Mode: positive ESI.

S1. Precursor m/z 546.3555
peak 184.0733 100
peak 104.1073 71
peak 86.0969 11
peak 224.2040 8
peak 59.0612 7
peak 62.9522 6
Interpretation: LPC 20:3, C28H52NO7P, [M+H]+; lysophosphatidylcholine by its class-specific fragments. It comes off at 1.7 min. Collision energy 30.
Peak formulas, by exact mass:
  86.0969: C5H12N+
  104.1073: C5H14NO+
  184.0733: C5H15NO4P+

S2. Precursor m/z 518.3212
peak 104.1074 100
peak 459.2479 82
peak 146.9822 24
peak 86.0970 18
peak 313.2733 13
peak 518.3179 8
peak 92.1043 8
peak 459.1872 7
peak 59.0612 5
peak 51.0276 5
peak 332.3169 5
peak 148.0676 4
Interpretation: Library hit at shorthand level: LPC 16:0 | C24H50NO7P | [M+Na]+. (lysophosphatidylcholine). It comes off at 1.7 min. Collision energy 30.
Peak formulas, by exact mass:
  86.0970: C5H12N+
  104.1074: C5H14NO+
  146.9822: C2H5NaO4P+
  518.3179: precursor

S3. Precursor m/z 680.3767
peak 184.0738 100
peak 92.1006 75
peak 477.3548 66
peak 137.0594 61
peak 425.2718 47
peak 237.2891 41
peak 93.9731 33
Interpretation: Not annotated. It comes off at 1.7 min. Collision energy 30.

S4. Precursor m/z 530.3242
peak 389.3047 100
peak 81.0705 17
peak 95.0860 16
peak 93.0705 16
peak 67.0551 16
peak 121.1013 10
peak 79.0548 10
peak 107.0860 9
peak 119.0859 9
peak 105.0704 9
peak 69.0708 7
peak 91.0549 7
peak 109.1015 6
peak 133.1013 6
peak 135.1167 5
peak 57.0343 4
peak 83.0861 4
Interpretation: Lipid: LPE 22:4 (C27H48NO7P, [M+H]+). It comes off at 1.8 min. Collision energy 30.
Peak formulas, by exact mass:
  57.0343: C3H5O+
  67.0551: C5H7+
  69.0708: C5H9+
  79.0548: C6H7+
  81.0705: C6H9+
  83.0861: C6H11+
  91.0549: C7H7+
  93.0705: C7H9+
  95.0860: C7H11+
  105.0704: C8H9+
  107.0860: C8H11+
  109.1015: C8H13+
  119.0859: C9H11+
  121.1013: C9H13+
  133.1013: C10H13+
  135.1167: C10H15+

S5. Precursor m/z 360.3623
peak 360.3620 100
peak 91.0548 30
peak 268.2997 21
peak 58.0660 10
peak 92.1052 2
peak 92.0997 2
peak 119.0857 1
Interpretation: [M]+ of C25H46N: Cetalkonium, CCCCCCCCCCCCCCCC[N+](C)(C)Cc1ccccc1, or an isomer much like it. Class: Benzene and substituted derivatives. Confidence 0.96. It comes off at 1.8 min. Collision energy 30.
Chance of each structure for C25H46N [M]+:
  Cetalkonium, CCCCCCCCCCCCCCCC[N+](C)(C)Cc1ccccc1 0.96
  something else 0.04
Peak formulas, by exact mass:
  58.0660: C3H8N+
  91.0548: C7H7+
  119.0857: C9H11+
  360.3620: precursor

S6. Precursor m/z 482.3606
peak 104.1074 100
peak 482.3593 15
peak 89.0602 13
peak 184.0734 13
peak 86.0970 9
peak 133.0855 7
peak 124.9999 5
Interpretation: LPC O-16:0, C24H52NO6P, [M+H]+ (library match). It comes off at 1.8 min. Collision energy 30.
Peak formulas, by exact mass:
  86.0970: C5H12N+
  104.1074: C5H14NO+
  124.9999: C2H6O4P+
  184.0734: C5H15NO4P+
  482.3593: precursor

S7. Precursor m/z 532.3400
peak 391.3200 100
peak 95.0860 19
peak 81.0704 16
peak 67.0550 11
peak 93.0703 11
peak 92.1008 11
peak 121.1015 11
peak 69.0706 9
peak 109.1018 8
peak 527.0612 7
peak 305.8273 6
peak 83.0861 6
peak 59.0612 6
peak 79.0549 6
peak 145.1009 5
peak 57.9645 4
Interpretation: Lipid: LPE 22:3 (C27H50NO7P, [M+H]+). It comes off at 2.0 min. Collision energy 30.
Peak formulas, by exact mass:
  67.0550: C5H7+
  69.0706: C5H9+
  79.0549: C6H7+
  81.0704: C6H9+
  83.0861: C6H11+
  93.0703: C7H9+
  95.0860: C7H11+
  109.1018: C8H13+
  121.1015: C9H13+
  145.1009: C11H13+

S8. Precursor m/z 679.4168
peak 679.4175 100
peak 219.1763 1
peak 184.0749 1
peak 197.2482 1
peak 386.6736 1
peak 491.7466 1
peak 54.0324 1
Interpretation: Unknown. It comes off at 2.0 min. Collision energy 30.

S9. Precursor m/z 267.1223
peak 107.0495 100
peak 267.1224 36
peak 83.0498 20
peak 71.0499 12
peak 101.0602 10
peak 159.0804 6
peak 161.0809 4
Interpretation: Level 3: related to the [M+H-H2O]+ ion of Phomopsolid B, CC=C(C)C(=O)OC1C=CC(=O)OC1C=CC(O)C(C)O, with -C (-12.0000 Da). That gives C14H19O5+. The scaffold is a hypothesis. It comes off at 2.0 min. Collision energy 30.
Peak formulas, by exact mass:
  71.0499: C4H7O+ loss of C10H12O4
  83.0498: C5H7O+ loss of C9H12O4
  101.0602: C5H9O2+ loss of C9H10O3
  107.0495: C7H7O+ loss of C7H12O4
  267.1224: precursor

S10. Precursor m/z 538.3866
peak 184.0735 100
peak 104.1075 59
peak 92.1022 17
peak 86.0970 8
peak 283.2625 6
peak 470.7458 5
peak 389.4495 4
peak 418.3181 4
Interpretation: lysophosphatidylcholine; LPC 19:0; C27H56NO7P; [M+H]+. It comes off at 2.1 min. Collision energy 30.
Peak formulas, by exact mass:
  86.0970: C5H12N+
  104.1075: C5H14NO+
  184.0735: C5H15NO4P+

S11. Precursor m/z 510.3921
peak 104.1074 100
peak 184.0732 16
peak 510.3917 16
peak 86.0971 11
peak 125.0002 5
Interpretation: Lipid LPC O-18:0 (C26H56NO6P, [M+H]+), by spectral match. (ether lysophosphatidylcholine). It comes off at 2.1 min. Collision energy 30.
Peak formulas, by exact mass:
  86.0971: C5H12N+
  104.1074: C5H14NO+
  125.0002: C2H6O4P+
  184.0732: C5H15NO4P+
  510.3917: precursor

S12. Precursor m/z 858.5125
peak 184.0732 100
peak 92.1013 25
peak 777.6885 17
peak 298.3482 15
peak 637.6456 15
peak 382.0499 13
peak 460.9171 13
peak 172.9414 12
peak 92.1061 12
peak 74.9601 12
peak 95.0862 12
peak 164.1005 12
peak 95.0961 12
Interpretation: Not annotated. It comes off at 2.2 min. Collision energy 30.

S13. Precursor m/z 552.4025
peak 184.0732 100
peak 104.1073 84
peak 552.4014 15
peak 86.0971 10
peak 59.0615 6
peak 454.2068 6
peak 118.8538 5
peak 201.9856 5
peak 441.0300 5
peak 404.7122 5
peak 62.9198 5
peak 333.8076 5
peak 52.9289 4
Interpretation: Level 3: LPC 20:0 | C28H58NO7P | [M+H]+. It comes off at 2.3 min. Collision energy 30.
Peak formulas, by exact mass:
  86.0971: C5H12N+
  104.1073: C5H14NO+
  184.0732: C5H15NO4P+
  552.4014: precursor

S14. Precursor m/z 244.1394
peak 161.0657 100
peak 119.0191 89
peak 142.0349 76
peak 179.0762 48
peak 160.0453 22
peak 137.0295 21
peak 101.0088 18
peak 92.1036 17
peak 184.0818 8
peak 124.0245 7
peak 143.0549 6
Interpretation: Not annotated. It comes off at 2.3 min. Collision energy 30.

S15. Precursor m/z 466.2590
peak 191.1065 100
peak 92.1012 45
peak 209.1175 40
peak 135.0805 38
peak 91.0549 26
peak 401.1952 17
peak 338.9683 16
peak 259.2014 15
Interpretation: Likely formula C28H32O5 ([M+NH4]+, ion C28H36NO5+). Confidence 0.91. It comes off at 2.3 min. Collision energy 30.
Chance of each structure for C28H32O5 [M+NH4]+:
  CC(C)(c1ccc(OCC(O)COCc2ccccc2)cc1)c1ccc(OCC2CO2)cc1 (in silico) 0.19
  something else 0.81
Peak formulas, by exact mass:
  91.0549: C7H7+
  135.0805: C9H11O+
  191.1065: C12H15O2+
  209.1175: C12H17O3+

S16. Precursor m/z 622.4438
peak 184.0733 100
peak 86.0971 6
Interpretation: Fragments are those of a phosphatidylcholine. Mass fits PC 24:0, C32H64NO8P, as [M+H]+. It comes off at 2.4 min. Collision energy 30.
Peak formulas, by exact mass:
  86.0971: C5H12N+
  184.0733: C5H15NO4P+

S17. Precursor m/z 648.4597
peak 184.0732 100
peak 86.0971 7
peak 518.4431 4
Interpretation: phosphatidylcholine; PC 26:1; C34H66NO8P; [M+H]+. It comes off at 2.4 min. Collision energy 30.
Peak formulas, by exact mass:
  86.0971: C5H12N+
  184.0732: C5H15NO4P+

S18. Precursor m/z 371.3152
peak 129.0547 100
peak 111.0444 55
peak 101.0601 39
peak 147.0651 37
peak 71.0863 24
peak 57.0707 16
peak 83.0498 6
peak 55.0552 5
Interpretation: C22H42O4, seen as [M+H]+. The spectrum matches Di(2-ethylhexyl) adipate, CCCCC(CC)COC(=O)CCCCC(=O)OCC(CC)CCCC (MSI level 2). Class: Lipids and lipid-like molecules / Fatty Acyls. It comes off at 2.5 min. Collision energy 30.
Peak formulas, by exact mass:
  55.0552: C4H7+
  57.0707: C4H9+
  71.0863: C5H11+
  83.0498: C5H7O+
  101.0601: C5H9O2+
  111.0444: C6H7O2+
  129.0547: C6H9O3+
  147.0651: C6H11O4+

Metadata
Sample origin: Homo sapiens
MS platform: Thermo Q Exactive Orbitrap
Sample metadata: method: lipidomics, positive mode; material: cultured CD34+-derived reticulocytes; extract: MeOH:MeCN:H2O (5:3:2)
Data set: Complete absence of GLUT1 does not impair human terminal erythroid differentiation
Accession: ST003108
